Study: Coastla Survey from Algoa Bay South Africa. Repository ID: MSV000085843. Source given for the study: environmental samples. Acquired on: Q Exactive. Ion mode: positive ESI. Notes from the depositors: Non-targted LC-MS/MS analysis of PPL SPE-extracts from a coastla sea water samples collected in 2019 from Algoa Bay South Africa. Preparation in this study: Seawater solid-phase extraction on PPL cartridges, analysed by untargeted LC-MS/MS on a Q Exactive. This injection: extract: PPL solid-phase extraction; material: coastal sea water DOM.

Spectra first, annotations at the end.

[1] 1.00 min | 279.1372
[[75.0270:11] = C3H7S+;[84.0450:2];[86.0970:41] = C5H12N+;[102.0553:2];[103.0064:1];[107.0013:1];[121.0167:5];[130.0500:21] = C5H8NO3+;[131.0161:1];[147.0321:2];[149.0269:9] = C5H9O3S+;[166.0533:100] = C5H12NO3S+;[169.1337:1];[175.0265:2];[180.1019:10] = C10H14NO2+ loss of CH9NO2S;[189.0424:9];[193.0377:2];[197.1282:1];[207.0531:6];[215.1391:30] = C10H19N2O3+ loss of CH4OS;[279.1374:29] = C11H23N2O4S+ (precursor)]
[2] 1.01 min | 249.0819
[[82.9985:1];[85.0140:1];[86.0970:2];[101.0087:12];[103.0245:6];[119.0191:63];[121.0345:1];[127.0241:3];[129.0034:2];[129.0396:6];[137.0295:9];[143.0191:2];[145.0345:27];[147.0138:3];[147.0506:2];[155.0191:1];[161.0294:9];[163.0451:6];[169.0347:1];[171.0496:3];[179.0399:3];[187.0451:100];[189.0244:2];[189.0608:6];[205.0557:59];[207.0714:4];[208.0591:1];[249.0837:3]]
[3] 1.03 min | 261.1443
[[84.0450:2] = C4H6NO+;[84.0813:2] = C5H10N+;[86.0970:100] = C5H12N+;[102.0553:2] = C4H8NO2+;[130.0500:4] = C5H8NO3+;[143.1179:1] = C7H15N2O+;[144.1216:2];[148.0604:21] = C5H10NO4+;[156.0975:2];[160.0971:1];[161.1012:2];[167.0899:2];[169.0690:1];[183.0855:1];[184.0926:3];[187.0794:2];[192.9863:2];[201.0961:1];[202.1030:2];[214.1072:1];[215.1107:13];[229.0683:1];[261.1443:8] = C11H21N2O5+ (precursor)]
[4] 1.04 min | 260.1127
[[84.0813:8] = C5H10N+;[86.0969:2] = C5H12N+;[90.0554:4] = C3H8NO2+;[100.0761:1];[101.0838:3];[113.0599:1];[125.0597:3] = C7H9O2+;[125.0836:1];[129.1023:2];[139.0388:1];[140.0704:3] = C7H10NO2+;[143.1178:9];[147.1126:2];[150.0913:2];[153.0544:2];[154.0861:4] = C8H12NO2+;[155.0939:7];[158.0811:4] = C7H12NO3+;[160.0967:10] = C7H14NO3+;[161.0918:2];[166.0861:7] = C9H12NO2+ loss of C2H6O4;[168.0653:5] = C8H10NO3+ loss of C3H8O3;[171.1125:4];[182.0811:4] = C9H12NO3+ loss of C2H6O3;[183.0888:10] = C9H13NO3+•;[184.0967:2] = C9H14NO3+ loss of C2H4O3;[186.0759:12] = C8H12NO4+ loss of C3H6O2;[196.0967:4] = C10H14NO3+ loss of CH2O2 + H2O;[200.0916:4] = C9H14NO4+ loss of C2H4O2;[201.0993:10];[212.0916:2] = C10H14NO4+ loss of CH4O2;[214.1071:47] = C10H16NO4+ loss of CH2O2;[224.0913:2] = C11H14NO4+ loss of 2 H2O;[242.1020:3] = C11H16NO5+ loss of H2O;[245.0890:2];[260.1125:100] = C11H18NO6+ (precursor)]
[5] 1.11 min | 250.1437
[[84.9603:2];[117.0701:3];[145.0647:100] = C10H9O+;[163.0755:2];[191.0701:16] = C11H11O3+ loss of C3H9N;[226.9288:4];[250.1436:58] = C14H20NO3+ (precursor)]
[6] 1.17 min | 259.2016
[[80.9485:3];[82.9455:2];[84.0445:1];[84.0814:16] = C5H10N+;[84.9602:1];[85.0654:1];[86.0970:7] = C5H12N+;[88.0762:2] = C4H10NO+;[97.0290:1];[102.0919:1] = C5H12NO+;[112.0763:2] = C6H10NO+;[113.0347:1] = C4H5N2O2+;[127.0505:4] = C5H7N2O2+;[128.0704:2] = C6H10NO2+;[130.0864:24] = C6H12NO2+;[144.1384:1];[154.1226:2] = C9H16NO+;[156.1387:1] = C9H18NO+;[182.1179:1] = C10H16NO2+ loss of C3H11NO;[184.9554:1];[189.1595:3] = C9H21N2O2+ loss of C4H6O;[190.9891:2];[200.1281:5] = C10H18NO3+ loss of C3H9N;[212.9495:8];[213.1276:1];[235.9651:2];[259.2016:100] = C13H27N2O3+ (precursor)]
[7] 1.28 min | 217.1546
[[80.9484:7];[84.9602:6];[90.9769:1];[112.0760:1];[116.0709:5] = C5H10NO2+;[117.0743:4];[118.0864:100] = C5H12NO2+ loss of C5H9NO;[133.0344:3];[171.1490:51] = C9H19N2O+ loss of CH2O2;[188.9561:1];[193.9849:4];[199.1437:4] = C10H19N2O2+ loss of H2O;[211.9527:2];[217.1546:92] = C10H21N2O3+ (precursor)]
[8] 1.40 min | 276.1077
[[81.0340:2];[84.0449:4];[86.0970:1];[96.0449:6] = C5H6NO+;[97.0288:1];[98.0606:6] = C5H8NO+;[109.0288:3];[126.0551:16] = C6H8NO2+;[127.0391:2];[138.0550:100] = C7H8NO2+;[144.0656:20] = C6H10NO3+;[168.0655:13] = C8H10NO3+;[173.1290:1];[186.0762:10] = C8H12NO4+ loss of C3H6O3;[276.1062:3] = C11H18NO7+ (precursor)]
[9] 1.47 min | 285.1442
[[80.9484:1];[138.0549:1] = C7H8NO2+;[166.0500:1];[179.0815:1] = C9H11N2O2+;[195.0759:1];[195.1128:2] = C10H15N2O2+ loss of C3H6O3;[197.0920:32] = C9H13N2O3+ loss of C4H8O2;[211.1079:1];[224.1159:1];[225.1241:1];[226.1312:15] = C11H18N2O3+•;[239.1028:2] = C11H15N2O4+ loss of C2H6O;[239.1397:1];[241.0817:21] = C10H13N2O5+ loss of C3H8;[267.1346:1] = C13H19N2O4+ loss of H2O;[270.1208:16] = C12H18N2O5+•;[285.1444:100] = C13H21N2O5+ (precursor)]
[10] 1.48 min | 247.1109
[[80.9485:1];[82.9453:1];[84.0449:4] = C4H6NO+;[86.0968:3] = C5H12N+;[90.9769:1];[102.0376:10] = C4H8NS+;[105.0038:1];[105.0699:1];[118.0864:7] = C5H12NO2+;[124.0866:2];[128.0194:4];[130.0496:2];[131.0851:1];[138.0914:3];[145.0793:40] = C6H13N2S+;[159.1169:1];[173.0742:76] = C7H13N2OS+ loss of C3H6O2;[173.1325:1];[183.1148:1];[184.0972:4] = C9H14NO3+ loss of CH5NS;[187.0744:1];[200.9238:6];[201.0697:5] = C8H13N2O2S+ loss of C2H6O;[201.1064:2];[201.1269:2];[218.9344:4];[219.0799:16] = C8H15N2O3S+ loss of C2H4;[223.9385:3];[229.1218:2];[230.0997:1];[247.1110:100] = C10H19N2O3S+ (precursor)]
[11] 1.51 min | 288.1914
[[86.0969:2];[87.9776:4];[127.0503:2];[171.1491:100] = C9H19N2O+;[175.1191:4];[189.1233:15] = C8H17N2O3+ loss of C5H9NO;[199.1440:30] = C10H19N2O2+ loss of C3H7NO2;[271.1760:1]]
[12] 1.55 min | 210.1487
[[79.0548:29] = C6H7+;[91.0547:11] = C7H7+;[95.0495:1];[105.0702:34] = C8H9+;[107.0858:73] = C8H11+;[109.0651:8] = C7H9O+;[121.0649:1];[133.0647:1];[151.0753:44] = C9H11O2+ loss of C3H9N;[166.1589:1];[205.0492:1];[210.1487:100] = C12H20NO2+ (precursor)]
[13] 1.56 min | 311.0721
[[80.9485:2];[81.0340:10] = C5H5O+;[84.0449:3];[86.9931:3];[99.0445:17] = C5H7O2+;[105.0036:11];[113.0085:2];[117.0548:29] = C5H9O3+;[131.0190:4];[136.0753:3];[141.0031:2];[145.0345:2];[155.0189:3];[157.0343:2];[159.0137:6] = C2H7O8+;[173.0292:4] = C3H9O8+;[182.0811:2];[185.0293:4];[185.0419:22];[195.0249:11] = C4H7N2O7+;[203.0517:44] = C3H11N2O8+;[209.1176:2];[213.0356:100] = C4H9N2O8+ loss of C5H6O2;[221.0406:9] = C6H9N2O7+ loss of C3H6O3;[227.0512:7] = C5H11N2O8+ loss of C4H4O2;[231.0461:21] = C4H11N2O9+ loss of C5H4O;[237.0721:5] = C7H13N2O7+ loss of C2H2O3;[239.0511:47] = C6H11N2O8+ loss of C3H4O2;[247.1078:2];[253.0668:12] = C7H13N2O8+ loss of C2H2O2;[255.0823:7] = C7H15N2O8+ loss of C2O2;[257.0618:6] = C6H13N2O9+ loss of C3H2O;[265.0666:7] = C8H13N2O8+ loss of CH2O2;[283.0770:7] = C8H15N2O9+ loss of CO;[301.0887:2];[311.0724:49] = C9H15N2O10+ (precursor)]
[14] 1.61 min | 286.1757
[[86.0971:4] = C5H12N+;[112.0512:2];[116.0708:100] = C5H10NO2+;[130.0500:2];[141.1022:8] = C7H13N2O+;[143.1178:19] = C7H15N2O+;[154.0611:2];[169.0968:7] = C8H13N2O2+;[171.1127:14] = C8H15N2O2+;[173.0924:5] = C7H13N2O3+;[183.1497:2];[187.1076:15] = C8H15N2O3+ loss of C5H9NO;[215.1389:20] = C10H19N2O3+ loss of C3H5NO;[286.1761:5] = C13H24N3O4+ (precursor)]
[15] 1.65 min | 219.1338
[[80.9486:1];[82.9453:5];[84.9603:3];[86.0970:100] = C5H12N+;[87.0559:10] = C3H7N2O+;[90.9773:1];[93.0703:2];[95.0860:1];[98.0973:1];[105.0663:3];[118.0869:2];[119.0862:1];[121.1015:1];[128.1071:12];[132.1020:95] = C6H14NO2+ loss of C3H5NO2;[145.1011:1];[155.1178:2] = C8H15N2O+ loss of CH2O2 + H2O;[159.0803:1];[159.1176:2];[173.0972:2];[173.1284:95] = C8H17N2O2+ loss of CH2O2;[190.9893:2];[191.1058:1];[195.9738:2];[200.9732:1];[201.1235:10] = C9H17N2O3+ loss of H2O;[219.1340:20] = C9H19N2O4+ (precursor)]
[16] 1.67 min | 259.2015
[[80.9485:8];[80.9526:2];[82.9453:5];[84.0447:2];[84.0812:6] = C5H10N+;[86.0970:4];[97.0285:2];[112.0760:100] = C6H10NO+;[126.0552:3];[128.0707:2];[130.0861:7] = C6H12NO2+;[142.1221:3];[157.1002:2];[172.1333:5] = C9H18NO2+ loss of C4H9NO;[189.1596:3];[200.1285:4] = C10H18NO3+ loss of C3H9N;[212.9496:12];[213.1270:2];[241.0052:2];[241.1202:2];[241.1931:2];[259.2014:93] = C13H27N2O3+ (precursor)]
[17] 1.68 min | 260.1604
[[83.0610:15] = C4H7N2+;[84.0449:13] = C4H6NO+;[84.0813:13] = C5H10N+;[84.9601:1];[86.0970:100] = C5H12N+;[90.0554:3];[101.0713:3];[112.0763:4];[113.0793:2];[129.0661:9] = C5H9N2O2+;[129.1023:14] = C6H13N2O+;[130.0863:10] = C6H12NO2+;[132.1020:10] = C6H14NO2+;[138.0553:3];[143.1180:3];[147.0763:7] = C5H11N2O3+;[147.1128:13] = C6H15N2O2+;[157.1337:8] = C8H17N2O+;[160.0759:1];[161.0836:2];[169.1338:1];[171.1125:6] = C8H15N2O2+ loss of C3H7NO2;[185.1288:2];[196.1443:11] = C10H18N3O+ loss of CH2O2 + H2O;[197.1285:29] = C10H17N2O2+ loss of CH5NO2;[200.9734:1];[225.1227:1];[242.0000:14];[242.1499:39] = C11H20N3O3+ loss of H2O;[243.1339:11] = C11H19N2O4+ loss of NH3;[244.0668:1];[260.1624:2] = C11H22N3O4+ (precursor)]
[18] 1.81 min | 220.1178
[[83.0498:1] = C5H7O+;[84.9603:2];[85.0654:8] = C5H9O+;[86.0970:13] = C5H12N+;[87.0559:1];[87.0810:2] = C5H11O+;[87.1003:13];[90.0555:100] = C3H8NO2+;[92.0500:3];[95.0496:5] = C6H7O+;[98.0241:6] = C4H4NO2+;[100.0396:2] = C4H6NO2+;[103.0758:7] = C5H11O2+;[113.0602:2] = C6H9O2+;[116.0344:18] = C4H6NO3+;[124.0759:17] = C7H10NO+ loss of C2H8O4;[129.1105:1];[132.1020:11];[133.1055:18];[142.0656:1];[142.0863:8] = C7H12NO2+ loss of C2H6O3;[156.0778:1];[156.1026:1] = C8H14NO2+ loss of CH2O2 + H2O;[160.0972:3] = C7H14NO3+ loss of C2H4O2;[166.0863:3] = C9H12NO2+ loss of 3 H2O;[173.1288:2];[174.1129:3] = C8H16NO3+ loss of CH2O2;[174.1324:16];[179.0139:2];[184.0969:27] = C9H14NO3+ loss of 2 H2O;[196.9691:3];[197.0242:4];[202.1075:35] = C9H16NO4+ loss of H2O;[214.9045:1];[214.9795:3];[220.1170:42] = C9H18NO5+ (precursor)]

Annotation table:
1 (279.1372): C11H23N2O4S+; most likely C11H22N2O4S as [M+H]+. No structure assigned. Likely class: Carboxylic acids and derivatives.
Structure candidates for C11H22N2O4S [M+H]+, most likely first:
Ile-Met(O), CCC(C)C(N)C(=O)NC(CC[S+](C)[O-])C(=O)O 0.39
CC(C)CC(N)C(=O)NC(CCS(C)=O)C(=O)O 0.18
not listed 0.43
2 (249.0819): No confident match or formula.
3 (261.1443): Tentative: Leu-Glu (C11H20N2O5, [M+H]+), CC(C)CC(N)C(=O)NC(CCC(=O)O)C(=O)O, or a close isomer. The spectrum does not separate it from Isoleucylglutamate (CCC(C)C(N)C(=O)NC(CCC(=O)O)C(=O)O). Compound class: Organic acids and derivatives > Carboxylic acids and derivatives.
4 (260.1127): C11H18NO6+; most likely C11H17NO6 as [M+H]+. No structure assigned.
Structure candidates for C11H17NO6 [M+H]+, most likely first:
COC1=C(NC(C)C(=O)O)CC(O)(CO)CC1=O 0.25
COC1=C(N(C)CC(=O)O)CC(O)(CO)CC1=O (in silico) 0.06
not listed 0.69
5 (250.1437): Composition C14H20NO3+; not identified further.
6 (259.2016): Composition C13H27N2O3+; not identified further. Likely class: Carboxylic acids and derivatives.
7 (217.1546): C10H21N2O3+; most likely C10H20N2O3 as [M+H]+. No structure assigned. Likely class: Carboxylic acids and derivatives.
8 (276.1077): Composition C11H18NO7+; not identified further. Likely class: Organooxygen compounds.
9 (285.1442): Level 2: Palythene | C13H20N2O5 | [M+H]+ | CC=CNC1=C(OC)C(=NCC(=O)O)CC(O)(CO)C1 Could also be CCC=NC1=C(OC)C(=NCC(=O)O)CC(O)(CO)C1. (Carboxylic acids and derivatives)
10 (247.1109): C10H19N2O3S+; most likely C10H18N2O3S as [M+H]+. No structure assigned. Likely class: Carboxylic acids and derivatives.
11 (288.1914): C13H26N3O4+; most likely C13H25N3O4 as [M+H]+. No structure assigned.
Structure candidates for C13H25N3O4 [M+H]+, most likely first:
Val-Val-Ala, CC(NC(=O)C(NC(=O)C(N)C(C)C)C(C)C)C(=O)O 0.19
not listed 0.81
12 (210.1487): Composition C12H20NO2+; not identified further.
13 (311.0721): Ion C9H15N2O10+; neutral C9H14N2O10, RDBE 4; structure open.
14 (286.1757): C13H24N3O4+; most likely C13H23N3O4 as [M+H]+. No structure assigned. Likely class: Carboxylic acids and derivatives.
Structure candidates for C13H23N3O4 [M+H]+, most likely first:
Gly-Leu-Pro, CC(C)CC(NC(=O)CN)C(=O)N1CCCC1C(=O)O 0.14
Ala-Val-Pro, CC(N)C(=O)NC(C(=O)N1CCCC1C(=O)O)C(C)C 0.09
Gly-Ile-Pro, CCC(C)C(NC(=O)CN)C(=O)N1CCCC1C(=O)O 0.06
CC(C)CC(N)C(=O)NCC(=O)N1CCCC1C(=O)O 0.06
Val-Ala-Pro, CC(NC(=O)C(N)C(C)C)C(=O)N1CCCC1C(=O)O 0.03
not listed 0.62
15 (219.1338): Tentative: Serylleucine (C9H18N2O4, [M+H]+), CC(C)CC(NC(=O)C(N)CO)C(=O)O, or a close isomer. Class: Carboxylic acids and derivatives.
16 (259.2015): Composition C13H27N2O3+; not identified further.
17 (260.1604): C11H22N3O4+; most likely C11H21N3O4 as [M+H]+. No structure assigned. Likely class: Carboxylic acids and derivatives.
Structure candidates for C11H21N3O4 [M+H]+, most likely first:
Gln-Ile, CCC(C)C(NC(=O)C(N)CCC(N)=O)C(=O)O 0.10
Gln-Leu, CC(C)CC(NC(=O)C(N)CCC(N)=O)C(=O)O 0.06
not listed 0.84
18 (220.1178): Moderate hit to pantothenic acid, CC(C)(CO)C(O)C(=O)NCCC(=O)O; C9H17NO5 as [M+H]+. The formula is firmer than the structure. Belongs to Organic oxygen compounds > Organooxygen compounds.
